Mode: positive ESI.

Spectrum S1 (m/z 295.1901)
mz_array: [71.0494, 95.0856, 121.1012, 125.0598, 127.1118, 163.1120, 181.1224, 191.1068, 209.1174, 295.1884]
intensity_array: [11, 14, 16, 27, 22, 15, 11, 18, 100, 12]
ion: ["C4H7O+", "C7H11+", "C9H13+", "C7H9O2+", "C8H15O+", "C11H15O+", "C11H17O2+", "C12H15O2+", "C12H17O3+", "precursor"]
Result: The ion is C17H27O4+. Confidence 1.00. RT 241 s.

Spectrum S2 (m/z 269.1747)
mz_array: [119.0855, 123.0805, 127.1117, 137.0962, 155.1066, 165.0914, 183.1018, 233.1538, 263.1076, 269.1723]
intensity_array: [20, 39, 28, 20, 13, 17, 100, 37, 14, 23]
ion: ["C9H11+", "C8H11O+", "C8H15O+", "C9H13O+", "C9H15O2+", "C10H13O2+", "C10H15O3+", "C15H21O2+", null, "precursor"]
Result: The ion is C15H25O4+. Confidence 1.00. RT 222 s.

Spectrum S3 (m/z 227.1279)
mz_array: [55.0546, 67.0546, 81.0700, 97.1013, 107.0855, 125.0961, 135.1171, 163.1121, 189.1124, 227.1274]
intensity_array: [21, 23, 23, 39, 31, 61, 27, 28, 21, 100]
ion: ["C4H7+", "C5H7+", "C6H9+", "C7H13+", "C8H11+", "C8H13O+", "C10H15+", "C11H15O+", "C9H17O4+", "precursor"]
Result: The ion is C12H19O4+. Confidence 1.00. RT 233 s.

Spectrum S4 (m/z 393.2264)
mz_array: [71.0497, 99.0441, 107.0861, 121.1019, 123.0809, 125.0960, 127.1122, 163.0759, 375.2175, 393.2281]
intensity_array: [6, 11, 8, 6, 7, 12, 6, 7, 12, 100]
ion: ["C4H7O+", "C5H7O2+", "C8H11+", "C9H13+", "C8H11O+", "C8H13O+", "C8H15O+", "C10H11O2+", "C22H31O5+", "precursor"]
Result: Formula only (level 4): ion C22H33O6+; adduct uncertain. RT 234 s.

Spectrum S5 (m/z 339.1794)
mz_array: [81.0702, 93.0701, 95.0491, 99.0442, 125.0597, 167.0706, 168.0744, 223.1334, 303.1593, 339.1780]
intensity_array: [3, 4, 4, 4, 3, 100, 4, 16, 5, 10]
ion: [null, "C7H9+", null, null, null, "C9H11O3+", null, "C13H19O3+", "C18H23O4+", "precursor"]
Result: The ion is C18H27O6+. Confidence 0.92. RT 246 s.

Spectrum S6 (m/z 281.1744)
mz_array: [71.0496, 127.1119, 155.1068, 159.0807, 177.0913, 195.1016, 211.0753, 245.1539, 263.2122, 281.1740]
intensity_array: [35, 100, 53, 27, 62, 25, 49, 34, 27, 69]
ion: ["C4H7O+", "C8H15O+", "C9H15O2+", null, "C11H13O2+", "C11H15O3+", null, "C16H21O2+", null, "precursor"]
Result: C16H25O4+; most likely C16H24O4 as [M+H]+. No structure assigned. Confidence 0.91. RT 239 s.

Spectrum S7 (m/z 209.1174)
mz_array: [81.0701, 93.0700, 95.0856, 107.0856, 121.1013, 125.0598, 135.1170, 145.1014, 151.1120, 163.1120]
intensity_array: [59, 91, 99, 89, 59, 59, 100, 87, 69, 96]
ion: ["C6H9+", "C7H9+", "C7H11+", "C8H11+", "C9H13+", "C7H9O2+", "C10H15+", "C11H13+", "C10H15O+", "C11H15O+"]
Result: The ion is C12H17O3+. Confidence 1.00. RT 233 s.

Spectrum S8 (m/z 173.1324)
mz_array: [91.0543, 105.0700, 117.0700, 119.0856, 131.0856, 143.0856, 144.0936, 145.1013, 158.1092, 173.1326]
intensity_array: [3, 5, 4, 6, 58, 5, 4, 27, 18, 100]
ion: ["C7H7+", "C8H9+", "C9H9+", "C9H11+", "C10H11+", "C11H11+", null, "C11H13+", "C12H14+•", "precursor"]
Result: The ion is C13H17+. Confidence 1.00. RT 231 s.

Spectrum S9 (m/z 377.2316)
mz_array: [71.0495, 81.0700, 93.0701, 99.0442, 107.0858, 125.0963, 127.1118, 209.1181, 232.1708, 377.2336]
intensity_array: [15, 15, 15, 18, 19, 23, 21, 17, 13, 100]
ion: ["C4H7O+", "C6H9+", "C7H9+", "C5H7O2+", "C8H11+", "C8H13O+", "C8H15O+", "C12H17O3+", null, "precursor"]
Result: Tentative composition C22H33O5+. Confidence 0.84. RT 245 s.

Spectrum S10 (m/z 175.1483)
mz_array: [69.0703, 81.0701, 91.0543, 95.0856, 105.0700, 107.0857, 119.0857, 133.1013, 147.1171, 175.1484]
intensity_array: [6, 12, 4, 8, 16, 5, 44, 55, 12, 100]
ion: ["C5H9+", "C6H9+", "C7H7+", "C7H11+", "C8H9+", "C8H11+", "C9H11+", "C10H13+", "C11H15+", "precursor"]
Result: The ion is C13H19+. Possibly formed in the source. Confidence 1.00. RT 244 s.

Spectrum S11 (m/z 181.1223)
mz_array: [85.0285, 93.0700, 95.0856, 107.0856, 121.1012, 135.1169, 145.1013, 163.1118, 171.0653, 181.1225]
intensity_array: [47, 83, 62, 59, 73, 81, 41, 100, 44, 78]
ion: ["C4H5O2+", "C7H9+", "C7H11+", "C8H11+", "C9H13+", "C10H15+", "C11H13+", "C11H15O+", null, "precursor"]
Result: The ion is C11H17O2+. Confidence 1.00. RT 234 s.

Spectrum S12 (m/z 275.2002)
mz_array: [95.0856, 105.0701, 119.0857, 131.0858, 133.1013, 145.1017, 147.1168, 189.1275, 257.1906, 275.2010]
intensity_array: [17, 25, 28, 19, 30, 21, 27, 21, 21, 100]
ion: ["C7H11+", "C8H9+", "C9H11+", "C10H11+", "C10H13+", "C11H13+", "C11H15+", "C13H17O+", "C18H25O+", "precursor"]
Result: The ion is C18H27O2+. Class: Fatty Acyls. Confidence 1.00. RT 251 s.

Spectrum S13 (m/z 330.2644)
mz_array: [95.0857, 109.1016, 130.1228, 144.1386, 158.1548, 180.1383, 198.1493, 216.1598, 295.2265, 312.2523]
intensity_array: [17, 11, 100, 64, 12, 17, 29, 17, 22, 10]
ion: ["C7H11+", "C8H13+", "C7H16NO+", "C8H18NO+", "C9H20NO+", "C11H18NO+", "C11H20NO2+", "C11H22NO3+", "C18H31O3+", null]
Result: The ion is C18H36NO4+. Confidence 0.98. RT 246 s.

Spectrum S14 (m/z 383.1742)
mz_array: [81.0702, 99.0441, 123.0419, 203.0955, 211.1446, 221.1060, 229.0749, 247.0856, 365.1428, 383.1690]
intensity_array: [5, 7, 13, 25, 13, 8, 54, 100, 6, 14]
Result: Unassigned. RT 238 s.

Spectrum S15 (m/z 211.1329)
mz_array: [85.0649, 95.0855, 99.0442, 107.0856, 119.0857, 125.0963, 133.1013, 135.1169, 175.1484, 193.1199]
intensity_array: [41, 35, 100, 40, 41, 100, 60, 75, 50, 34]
ion: ["C5H9O+", "C7H11+", "C5H7O2+", "C8H11+", "C9H11+", "C8H13O+", "C10H13+", "C10H15+", null, null]
Result: The ion is C12H19O3+. Confidence 1.00. RT 249 s.

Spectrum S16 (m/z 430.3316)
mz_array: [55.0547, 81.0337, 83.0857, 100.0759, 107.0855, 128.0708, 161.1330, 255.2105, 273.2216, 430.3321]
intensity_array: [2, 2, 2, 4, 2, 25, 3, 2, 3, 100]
ion: ["C4H7+", "C5H5O+", "C6H11+", "C5H10NO+", "C8H11+", "C6H10NO2+", "C12H17+", "C19H27+", "C19H29O+", "precursor"]
Result: The ion is C27H44NO3+. Confidence 1.00. RT 232 s.

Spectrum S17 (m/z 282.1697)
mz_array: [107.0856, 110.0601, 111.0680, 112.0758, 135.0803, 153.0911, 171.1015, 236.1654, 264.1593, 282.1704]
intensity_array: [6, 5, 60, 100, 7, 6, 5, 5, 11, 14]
ion: ["C8H11+", "C6H8NO+", null, "C6H10NO+", "C9H11O+", "C9H13O2+", "C9H15O3+", "C14H22NO2+", "C15H22NO3+", "precursor"]
Result: The ion is C15H24NO4+. Confidence 0.99. RT 215 s.

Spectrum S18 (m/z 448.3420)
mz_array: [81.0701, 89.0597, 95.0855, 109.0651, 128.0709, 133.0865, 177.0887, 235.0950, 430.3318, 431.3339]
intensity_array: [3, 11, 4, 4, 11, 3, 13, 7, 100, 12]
ion: [null, null, null, null, "C6H10NO2+", null, null, null, "C27H44NO3+", null]
Result: The ion is C27H46NO4+. Confidence 0.94. RT 225 s.

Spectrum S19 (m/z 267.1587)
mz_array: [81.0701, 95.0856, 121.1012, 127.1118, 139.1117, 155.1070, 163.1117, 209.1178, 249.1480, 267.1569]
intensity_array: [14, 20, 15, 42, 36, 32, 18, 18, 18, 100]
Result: Unassigned. RT 252 s.

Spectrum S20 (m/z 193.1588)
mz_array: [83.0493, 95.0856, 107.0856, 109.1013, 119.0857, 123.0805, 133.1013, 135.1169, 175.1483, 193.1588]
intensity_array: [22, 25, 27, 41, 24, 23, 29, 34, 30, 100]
ion: ["C5H7O+", "C7H11+", "C8H11+", "C8H13+", "C9H11+", "C8H11O+", "C10H13+", "C10H15+", "C13H19+", "precursor"]
Result: The ion is C13H21O+. Confidence 1.00. RT 226 s.

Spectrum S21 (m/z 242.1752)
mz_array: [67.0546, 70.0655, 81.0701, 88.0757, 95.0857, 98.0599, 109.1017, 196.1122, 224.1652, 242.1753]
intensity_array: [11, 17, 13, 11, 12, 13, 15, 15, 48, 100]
ion: ["C5H7+", "C4H8N+", "C6H9+", "C4H10NO+", "C7H11+", "C5H8NO+", "C8H13+", null, "C13H22NO2+", "precursor"]
Result: The ion is C13H24NO3+. Confidence 0.95. RT 237 s.

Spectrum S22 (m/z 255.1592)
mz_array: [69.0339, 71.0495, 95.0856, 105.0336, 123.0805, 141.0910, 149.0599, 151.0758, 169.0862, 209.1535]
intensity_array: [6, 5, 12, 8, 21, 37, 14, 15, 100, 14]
ion: ["C4H5O+", "C4H7O+", "C7H11+", "C7H5O+", "C8H11O+", "C8H13O2+", null, "C9H11O2+", "C9H13O3+", "C13H21O2+"]
Result: The ion is C14H23O4+. Confidence 1.00. RT 215 s.

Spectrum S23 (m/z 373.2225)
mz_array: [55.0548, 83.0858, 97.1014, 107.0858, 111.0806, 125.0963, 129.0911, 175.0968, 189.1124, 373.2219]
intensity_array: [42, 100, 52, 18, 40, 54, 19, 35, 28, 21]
ion: ["C4H7+", "C6H11+", "C7H13+", "C8H11+", "C7H11O+", "C8H13O+", "C7H13O2+", "C8H15O4+", "C9H17O4+", "precursor"]
Result: Tentative composition C19H33O7+. Confidence 0.88. RT 246 s.

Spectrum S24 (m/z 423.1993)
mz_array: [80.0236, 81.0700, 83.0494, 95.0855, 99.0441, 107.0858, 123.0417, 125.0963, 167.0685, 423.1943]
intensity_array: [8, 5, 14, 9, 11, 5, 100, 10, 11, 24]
ion: [null, "C6H9+", "C5H7O+", "C7H11+", "C5H7O2+", "C8H11+", "C5H8NaO2+", "C8H13O+", "C7H12NaO3+", null]
Result: The ion is C20H32NaO8+. This ion alone may not settle the call. Confidence 0.91. RT 242 s.

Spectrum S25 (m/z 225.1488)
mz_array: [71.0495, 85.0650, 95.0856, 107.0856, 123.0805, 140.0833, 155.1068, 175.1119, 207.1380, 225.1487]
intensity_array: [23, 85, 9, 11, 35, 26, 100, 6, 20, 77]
ion: ["C4H7O+", "C5H9O+", "C7H11+", "C8H11+", "C8H11O+", null, "C9H15O2+", "C12H15O+", "C13H19O2+", "precursor"]
Result: The ion is C13H21O3+. Confidence 1.00. RT 230 s.

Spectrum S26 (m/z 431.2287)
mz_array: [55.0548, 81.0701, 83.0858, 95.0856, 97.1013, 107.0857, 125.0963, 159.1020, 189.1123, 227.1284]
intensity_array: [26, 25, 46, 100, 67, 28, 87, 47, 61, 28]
ion: ["C4H7+", "C6H9+", "C6H11+", "C7H11+", "C7H13+", "C8H11+", "C8H13O+", "C8H15O3+", "C9H17O4+", "C12H19O4+"]
Result: The ion is C21H35O9+. Confidence 0.94. RT 244 s.

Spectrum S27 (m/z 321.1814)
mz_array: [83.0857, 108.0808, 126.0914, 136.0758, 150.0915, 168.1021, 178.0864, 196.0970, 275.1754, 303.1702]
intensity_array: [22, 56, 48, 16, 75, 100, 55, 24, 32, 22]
ion: ["C6H11+", "C7H10N+", "C7H12NO+", "C8H10NO+", "C9H12NO+", "C9H14NO2+", "C10H12NO2+", "C10H14NO3+", "C16H23N2O2+", "C17H23N2O3+"]
Result: C17H25N2O4+; most likely C17H24N2O4 as [M+H]+. No structure assigned. Confidence 0.92. RT 219 s.

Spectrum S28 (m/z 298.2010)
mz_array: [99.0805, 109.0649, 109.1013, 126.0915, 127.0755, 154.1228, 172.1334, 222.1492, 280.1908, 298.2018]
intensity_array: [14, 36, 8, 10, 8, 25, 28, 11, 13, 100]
ion: ["C6H11O+", "C7H9O+", "C8H13+", "C7H12NO+", "C7H11O2+", "C9H16NO+", "C9H18NO2+", "C13H20NO2+", "C16H26NO3+", "precursor"]
Result: The ion is C16H28NO4+. Confidence 1.00. RT 235 s.

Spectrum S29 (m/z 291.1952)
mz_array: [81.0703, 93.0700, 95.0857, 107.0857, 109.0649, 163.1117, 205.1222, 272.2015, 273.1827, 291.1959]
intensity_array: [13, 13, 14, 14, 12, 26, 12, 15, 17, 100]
ion: ["C6H9+", "C7H9+", "C7H11+", "C8H11+", "C7H9O+", "C11H15O+", "C13H17O2+", null, null, "precursor"]
Result: The ion is C18H27O3+. Confidence 1.00. RT 248 s.

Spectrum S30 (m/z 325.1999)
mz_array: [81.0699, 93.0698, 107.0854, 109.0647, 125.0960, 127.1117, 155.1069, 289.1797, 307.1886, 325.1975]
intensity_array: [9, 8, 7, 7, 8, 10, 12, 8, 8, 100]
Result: No annotation. RT 238 s.

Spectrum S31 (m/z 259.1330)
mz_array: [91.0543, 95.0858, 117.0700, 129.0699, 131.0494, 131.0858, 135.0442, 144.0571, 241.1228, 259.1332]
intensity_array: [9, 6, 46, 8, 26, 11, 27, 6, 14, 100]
ion: ["C7H7+", "C7H11+", "C9H9+", "C10H9+", "C9H7O+", "C10H11+", "C8H7O2+", "C10H8O+•", "C16H17O2+", "precursor"]
Result: The ion is C16H19O3+. Confidence 1.00. RT 246 s.

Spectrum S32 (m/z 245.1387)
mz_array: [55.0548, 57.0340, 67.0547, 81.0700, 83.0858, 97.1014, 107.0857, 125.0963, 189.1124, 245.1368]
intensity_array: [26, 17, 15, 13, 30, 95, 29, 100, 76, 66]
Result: Unassigned. RT 247 s.

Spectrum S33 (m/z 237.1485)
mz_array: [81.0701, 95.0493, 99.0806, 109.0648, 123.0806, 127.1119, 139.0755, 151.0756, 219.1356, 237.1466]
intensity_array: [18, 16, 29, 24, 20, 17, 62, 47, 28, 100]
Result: Unknown. RT 220 s.

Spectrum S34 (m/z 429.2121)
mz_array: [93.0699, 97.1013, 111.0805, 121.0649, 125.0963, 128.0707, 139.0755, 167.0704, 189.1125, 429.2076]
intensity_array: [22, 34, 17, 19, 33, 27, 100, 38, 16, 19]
ion: ["C7H9+", "C7H13+", "C7H11O+", "C8H9O+", "C8H13O+", null, "C8H11O2+", "C9H11O3+", "C9H17O4+", "precursor"]
Result: The ion is C21H33O9+. Confidence 0.95. RT 242 s.

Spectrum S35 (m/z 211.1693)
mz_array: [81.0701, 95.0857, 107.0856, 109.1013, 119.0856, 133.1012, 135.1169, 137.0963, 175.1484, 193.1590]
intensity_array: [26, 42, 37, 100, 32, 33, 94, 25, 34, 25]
ion: ["C6H9+", "C7H11+", "C8H11+", "C8H13+", null, "C10H13+", "C10H15+", "C9H13O+", "C13H19+", "C13H21O+"]
Result: The ion is C13H23O2+. Confidence 1.00. RT 226 s.

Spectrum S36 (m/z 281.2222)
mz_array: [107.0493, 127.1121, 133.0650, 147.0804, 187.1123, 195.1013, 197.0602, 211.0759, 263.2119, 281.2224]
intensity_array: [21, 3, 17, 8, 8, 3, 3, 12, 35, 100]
ion: ["C7H7O+", "C8H15O+", "C9H9O+", "C10H11O+", null, null, null, null, "C16H27N2O+", "precursor"]
Result: C16H29N2O2+; most likely C16H28N2O2 as [M+H]+. No structure assigned. Confidence 0.78. RT 231 s.

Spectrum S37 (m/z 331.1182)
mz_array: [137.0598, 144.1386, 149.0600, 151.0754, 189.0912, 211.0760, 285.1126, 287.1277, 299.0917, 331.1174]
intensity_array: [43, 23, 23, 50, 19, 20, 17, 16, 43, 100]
ion: ["C8H9O2+", null, "C9H9O2+", "C9H11O2+", "C12H13O2+", "C14H11O2+", "C17H17O4+", "C17H19O4+", "C17H15O5+", "precursor"]
Result: The ion is C18H19O6+. Confidence 0.98. RT 242 s.

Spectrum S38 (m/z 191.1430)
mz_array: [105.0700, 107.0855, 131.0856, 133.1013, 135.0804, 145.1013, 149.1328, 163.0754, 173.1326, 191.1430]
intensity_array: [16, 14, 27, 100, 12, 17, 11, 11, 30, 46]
ion: ["C8H9+", "C8H11+", "C10H11+", "C10H13+", "C9H11O+", "C11H13+", "C11H17+", null, "C13H17+", "precursor"]
Result: The ion is C13H19O+. Confidence 1.00. RT 231 s.

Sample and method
Species: Homo sapiens
MS platform: Q Exactive
Study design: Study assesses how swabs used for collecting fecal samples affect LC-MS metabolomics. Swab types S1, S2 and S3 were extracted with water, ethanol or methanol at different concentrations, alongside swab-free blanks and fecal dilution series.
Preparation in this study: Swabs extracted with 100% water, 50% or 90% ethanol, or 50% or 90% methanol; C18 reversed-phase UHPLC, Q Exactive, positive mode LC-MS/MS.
Run details: swab type: S2; method: C18 RP-UHPLC Q Exactive positive; extract: 50% methanol; material: feces
Data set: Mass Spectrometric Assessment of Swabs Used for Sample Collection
Keywords: Swab, metabolomics, GNPS, feces
